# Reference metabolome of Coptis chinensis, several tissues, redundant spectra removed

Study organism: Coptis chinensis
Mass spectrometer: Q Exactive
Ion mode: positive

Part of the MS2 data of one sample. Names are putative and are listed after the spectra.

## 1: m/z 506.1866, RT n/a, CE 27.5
119.0493 / 5% <C8H7O+>
147.0441 / 100% <C9H7O2+>
281.0807 / 6%
309.0965 / 7% <C15H17O7+>
## 2: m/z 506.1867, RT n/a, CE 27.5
85.0290 / 4% <C4H5O2+>
119.0492 / 6% <C8H7O+>
147.0441 / 100% <C9H7O2+>
165.0546 / 4% <C9H9O3+>
309.0965 / 7% <C15H17O7+>
## 3: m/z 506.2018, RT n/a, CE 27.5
91.0547 / 7% <C7H7+>
93.0703 / 4% <C7H9+>
107.0496 / 9% <C7H7O+>
119.0495 / 15% <C8H7O+>
121.0650 / 100% <C8H9O+>
122.0602 / 23% <C7H8NO+>
126.0554 / 5% <C6H8NO2+>
137.0235 / 4% <C7H5O3+>
147.0441 / 23% <C9H7O2+>
148.0758 / 6% <C9H10NO+>
175.0390 / 77% <C10H7O3+>
207.0652 / 81% <C11H11O4+>
246.1122 / 9% <C14H16NO3+>
282.1334 / 9% <C14H20NO5+>
470.1812 / 32% <C25H28NO8+>
488.1916 / 27% <C25H30NO9+>
506.2018 / 30% <C25H32NO10+ (precursor)>
## 4: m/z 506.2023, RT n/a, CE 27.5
91.0548 / 7% <C7H7+>
107.0496 / 8% <C7H7O+>
119.0494 / 16% <C8H7O+>
121.0651 / 100% <C8H9O+>
122.0603 / 21% <C7H8NO+>
147.0442 / 20% <C9H7O2+>
148.0757 / 6% <C9H10NO+>
175.0391 / 80% <C10H7O3+>
207.0653 / 82% <C11H11O4+>
246.1125 / 10% <C14H16NO3+>
282.1334 / 9% <C14H20NO5+>
470.1810 / 34% <C25H28NO8+>
488.1916 / 34% <C25H30NO9+>
506.2029 / 34% <C25H32NO10+ (precursor)>
## 5: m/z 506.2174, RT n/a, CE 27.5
292.0972 / 9% <C18H14NO3+>
320.0918 / 12% <C19H14NO4+>
321.0994 / 33% <C19H15NO4+•>
336.1228 / 100% <C20H18NO4+>
506.2180 / 52% <C29H32NO7+ (precursor)>
## 6: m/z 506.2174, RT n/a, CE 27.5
292.0966 / 8% <C18H14NO3+>
320.0927 / 10% <C19H14NO4+>
321.0994 / 32% <C19H15NO4+•>
336.1228 / 100% <C20H18NO4+>
506.2180 / 60% <C29H32NO7+ (precursor)>
## 7: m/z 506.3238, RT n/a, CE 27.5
60.0817 / 12% <C3H10N+>
86.0971 / 38% <C5H12N+>
104.1075 / 85% <C5H14NO+>
125.0001 / 19% <C2H6O4P+>
184.0733 / 100% <C5H15NO4P+>
488.3115 / 5%
506.3231 / 68% <C25H49NO7P+ (precursor)>
## 8: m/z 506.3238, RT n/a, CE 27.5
60.0817 / 5% <C3H10N+>
86.0971 / 23% <C5H12N+>
124.9999 / 11% <C2H6O4P+>
184.0733 / 100% <C5H15NO4P+>
336.1230 / 17%
506.3237 / 14% <C25H49NO7P+ (precursor)>
## 9: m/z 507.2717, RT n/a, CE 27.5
55.0552 / 10% <C4H7+>
57.0344 / 7% <C3H5O+>
67.0551 / 35% <C5H7+>
69.0707 / 10% <C5H9+>
79.0550 / 20% <C6H7+>
81.0706 / 37% <C6H9+>
83.0863 / 6% <C6H11+>
91.0547 / 11% <C7H7+>
93.0705 / 31% <C7H9+>
95.0861 / 31% <C7H11+>
98.9847 / 35% <H4O4P+>
105.0703 / 11% <C8H9+>
107.0860 / 18% <C8H11+>
109.1016 / 15% <C8H13+>
119.0858 / 10% <C9H11+>
121.1013 / 16% <C9H13+>
123.1171 / 5% <C9H15+>
131.0856 / 7% <C10H11+>
133.1012 / 10% <C10H13+>
135.1169 / 9% <C10H15+>
149.1324 / 6% <C11H17+>
155.0103 / 15% <C3H8O5P+>
161.1323 / 5% <C12H17+>
173.0211 / 8% <C3H10O6P+>
243.2101 / 5% <C18H27+>
261.2209 / 11% <C18H29O+>
335.2580 / 100% <C21H35O3+>
471.2514 / 9% <C24H40O7P+>
## 10: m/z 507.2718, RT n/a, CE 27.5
55.0551 / 7% <C4H7+>
57.0343 / 7% <C3H5O+>
67.0551 / 30% <C5H7+>
69.0708 / 11% <C5H9+>
79.0549 / 23% <C6H7+>
81.0706 / 33% <C6H9+>
83.0863 / 8% <C6H11+>
91.0547 / 10% <C7H7+>
93.0704 / 32% <C7H9+>
95.0861 / 29% <C7H11+>
98.9846 / 38% <H4O4P+>
105.0704 / 12% <C8H9+>
107.0860 / 17% <C8H11+>
109.1014 / 14% <C8H13+>
117.0702 / 6% <C9H9+>
119.0859 / 12% <C9H11+>
121.1015 / 18% <C9H13+>
131.0857 / 5% <C10H11+>
133.1015 / 11% <C10H13+>
135.1167 / 12% <C10H15+>
145.1012 / 5% <C11H13+>
149.1329 / 6% <C11H17+>
155.0102 / 19% <C3H8O5P+>
159.1172 / 5% <C12H15+>
173.0207 / 8% <C3H10O6P+>
261.2202 / 9%
335.2578 / 100% <C21H35O3+>
471.2495 / 6% <C24H40O7P+>
## 11: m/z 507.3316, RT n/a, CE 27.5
137.0962 / 6% <C9H13O+>
165.0910 / 100% <C10H13O2+>
## 12: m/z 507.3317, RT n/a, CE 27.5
67.0551 / 44% <C5H7+>
69.0343 / 30%
69.0706 / 19% <C5H9+>
79.0550 / 38% <C6H7+>
81.0343 / 32%
81.0706 / 74% <C6H9+>
83.0498 / 9%
91.0549 / 19% <C7H7+>
93.0704 / 53% <C7H9+>
95.0497 / 14%
95.0862 / 57% <C7H11+>
105.0705 / 38% <C8H9+>
107.0859 / 41% <C8H11+>
109.1015 / 23% <C8H13+>
119.0861 / 28% <C9H11+>
121.1014 / 34% <C9H13+>
123.0446 / 9%
131.0861 / 13% <C10H11+>
133.1014 / 29% <C10H13+>
135.1171 / 19% <C10H15+>
145.1012 / 21% <C11H13+>
147.1170 / 20% <C11H15+>
159.1171 / 20% <C12H15+>
161.1322 / 17% <C12H17+>
173.1324 / 19% <C13H17+>
261.2204 / 18%
489.3209 / 43% <C29H45O6+>
507.3314 / 100% <C29H47O7+ (precursor)>
## 13: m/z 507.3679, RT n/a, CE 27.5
55.0186 / 2% <C3H3O+>
55.0552 / 24% <C4H7+>
57.0708 / 3% <C4H9+>
67.0551 / 38% <C5H7+>
69.0341 / 5% <C4H5O+>
69.0706 / 12% <C5H9+>
79.0548 / 14% <C6H7+>
81.0706 / 39% <C6H9+>
83.0861 / 23% <C6H11+>
91.0546 / 8% <C7H7+>
93.0705 / 14% <C7H9+>
95.0861 / 29% <C7H11+>
97.1017 / 40% <C7H13+>
105.0700 / 3% <C8H9+>
107.0860 / 18% <C8H11+>
109.1015 / 16% <C8H13+>
119.0858 / 3% <C9H11+>
121.1012 / 3% <C9H13+>
123.1170 / 4% <C9H15+>
125.0962 / 31% <C8H13O+>
133.1012 / 2% <C10H13+>
135.0800 / 2% <C9H11O+>
149.1325 / 3% <C11H17+>
189.1123 / 12% <C9H17O4+>
227.1269 / 11%
263.2386 / 2%
489.3512 / 3%
507.3656 / 100% <C30H51O6+ (precursor)>
## 14: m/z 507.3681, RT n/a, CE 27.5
55.0551 / 21% <C4H7+>
67.0550 / 55% <C5H7+>
69.0709 / 18% <C5H9+>
71.0863 / 47% <C5H11+>
79.0550 / 18% <C6H7+>
81.0705 / 98% <C6H9+>
83.0861 / 18% <C6H11+>
93.0705 / 24% <C7H9+>
95.0861 / 58% <C7H11+>
97.1016 / 16% <C7H13+>
105.0702 / 22% <C8H9+>
107.0862 / 39% <C8H11+>
109.1016 / 26% <C8H13+>
119.0857 / 71% <C9H11+>
121.1014 / 25% <C9H13+>
147.1169 / 24% <C11H15+>
151.1119 / 16% <C10H15O+>
277.2161 / 24% <C18H29O2+>
295.2260 / 25% <C18H31O3+>
320.0899 / 51%
321.0960 / 28%
334.1061 / 22%
335.1115 / 18%
336.1213 / 75%
337.1263 / 94%
471.3446 / 25%
489.3573 / 100% <C30H49O5+>
507.3676 / 24% <C30H51O6+ (precursor)>
## 15: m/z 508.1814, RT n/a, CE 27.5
81.0343 / 5% <C5H5O+>
96.0814 / 4% <C6H10N+>
106.0656 / 31% <C7H8N+>
108.0812 / 8% <C7H10N+>
117.0337 / 6% <C8H5O+>
119.0493 / 5% <C8H7O+>
123.0680 / 5%
124.0759 / 26% <C7H10NO+>
134.0602 / 21% <C8H8NO+>
145.0285 / 38% <C9H5O2+>
152.0707 / 75% <C8H10NO2+>
170.0812 / 28% <C8H12NO3+>
177.0547 / 100% <C10H9O3+>
207.0651 / 5% <C11H11O4+>
213.0912 / 7% <C14H13O2+>
490.1703 / 9% <C24H28NO10+>
508.1815 / 81% <C24H30NO11+ (precursor)>
## 16: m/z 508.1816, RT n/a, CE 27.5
96.0813 / 4% <C6H10N+>
106.0657 / 35% <C7H8N+>
108.0813 / 9% <C7H10N+>
117.0339 / 4% <C8H5O+>
123.0682 / 4%
124.0760 / 26% <C7H10NO+>
134.0602 / 16% <C8H8NO+>
145.0285 / 42% <C9H5O2+>
152.0707 / 75% <C8H10NO2+>
170.0812 / 32% <C8H12NO3+>
177.0547 / 100% <C10H9O3+>
207.0652 / 5% <C11H11O4+>
490.1681 / 9%
508.1819 / 95% <C24H30NO11+ (precursor)>
## 17: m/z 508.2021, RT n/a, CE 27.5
120.0810 / 100%
166.0862 / 50% <C9H12NO2+>
## 18: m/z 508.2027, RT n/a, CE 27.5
69.0344 / 6% <C4H5O+>
85.0290 / 20% <C4H5O2+>
97.0290 / 5% <C5H5O2+>
99.0445 / 6% <C5H7O2+>
107.0496 / 100% <C7H7O+>
109.0287 / 6% <C6H5O2+>
127.0392 / 15% <C6H7O3+>
145.0492 / 6% <C6H9O4+>
149.0598 / 10% <C9H9O2+>
293.1006 / 5%
311.1124 / 38% <C15H19O7+>
## 19: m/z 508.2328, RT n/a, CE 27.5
320.0914 / 9% <C19H14NO4+>
321.0995 / 5%
336.1227 / 100% <C20H18NO4+>
338.1377 / 10% <C20H20NO4+>
508.2341 / 35% <C29H34NO7+ (precursor)>
## 20: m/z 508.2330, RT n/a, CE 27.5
292.0967 / 8% <C18H14NO3+>
320.0920 / 14% <C19H14NO4+>
321.0991 / 25% <C19H15NO4+•>
334.1071 / 5% <C20H16NO4+>
336.1230 / 100% <C20H18NO4+>
508.2347 / 43% <C29H34NO7+ (precursor)>
## 21: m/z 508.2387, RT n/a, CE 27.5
86.0971 / 100%
132.1021 / 69%
137.0599 / 8% <C8H9O2+>
147.0440 / 5% <C9H7O2+>
179.0703 / 5% <C10H11O3+>
## 22: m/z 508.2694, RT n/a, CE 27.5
308.1273 / 15% <C19H18NO3+>
322.1079 / 5% <C19H16NO4+>
336.1230 / 24% <C20H18NO4+>
337.1304 / 44% <C20H19NO4+•>
352.1540 / 100% <C21H22NO4+>
508.2706 / 66% <C30H38NO6+ (precursor)>

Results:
1 (506.1866): Ion C21H32NO13+, likely [M+NH4]+ of C21H28O13; structure open. Likely class: Cinnamic acids and derivatives. (p = 0.97)
2 (506.1867): Ion C21H32NO13+, likely [M+NH4]+ of C21H28O13; structure open. Likely class: Cinnamic acids and derivatives. (p = 0.98).
Ranked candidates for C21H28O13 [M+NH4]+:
  O=C(C=Cc1ccc(OC2OC(CO)C(O)C(O)C2O)cc1)OC1OC(CO)C(O)C(O)C1O (in silico), p=0.20
  other, p=0.80
3 (506.2018): Ion formula C25H32NO10+; adduct and structure open. Likely class: Cinnamic acids and derivatives. (p = 1.00)
4 (506.2023): Ion C25H32NO10+, likely [M+H]+ of C25H31NO10; structure open. Likely class: Cinnamic acids and derivatives.
5 (506.2174): Ion C29H32NO7+; neutral C29H31NO7, RDBE 15; structure open.
6 (506.2174): Formula only (level 4): C29H31NO7, [M+H]+.
7 (506.3238): Level 3: LPC 17:2 | C25H48NO7P | [M+H]+.
8 (506.3238): Level 3: LPC 17:2 | C25H48NO7P | [M+H]+.
9 (507.2717): [M+H]+ of LPG 18:3, C24H43O9P. (p = 0.90)
10 (507.2718): [M+H]+ of LPG 18:3, C24H43O9P. (p = 0.90)
11 (507.3316): Ion C29H47O7+, likely [M+H]+ of C29H46O7; structure open. Likely class: Prenol lipids. (p = 0.80)
12 (507.3317): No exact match. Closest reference: ChenoDeoxyCholic acid, CC(CCC(=O)O)C1CCC2C3C(O)CC4CC(O)CCC4(C)C3CCC12C ([M+H-H2O]+ 375.2894), shifted by +132.0423 (+C5H8O4). That gives C29H47O7+. The formula is firmer than the structure.
13 (507.3679): Ion formula C30H51O6+; adduct and structure open. (p = 0.99)
14 (507.3681): Ion formula C30H51O6+; adduct and structure open.
15 (508.1814): Ion formula C24H30NO11+; adduct and structure open.
16 (508.1816): Ion C24H30NO11+, likely [M+H]+ of C24H29NO11; structure open.
Ranked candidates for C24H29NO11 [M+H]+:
  COc1cc(C=CC(=O)OCC2OC(OCc3cnc(C)c(O)c3CO)C(O)C(O)C2O)ccc1O (in silico), p=0.17
  other, p=0.83
17 (508.2021): The ion is best explained as C21H34NO13+.
18 (508.2027): Ion C21H34NO13+, likely [M+NH4]+ of C21H30O13; structure open.
19 (508.2328): Tentative composition C29H34NO7+.
20 (508.2330): Tentative composition C29H34NO7+. (p = 0.74)
21 (508.2387): Formula only (level 4): ion C22H38NO12+; adduct uncertain.
22 (508.2694): Ion C30H38NO6+, likely [M]+ of C30H38NO6; structure open. Likely class: Isoquinolines and derivatives. (p = 0.70)
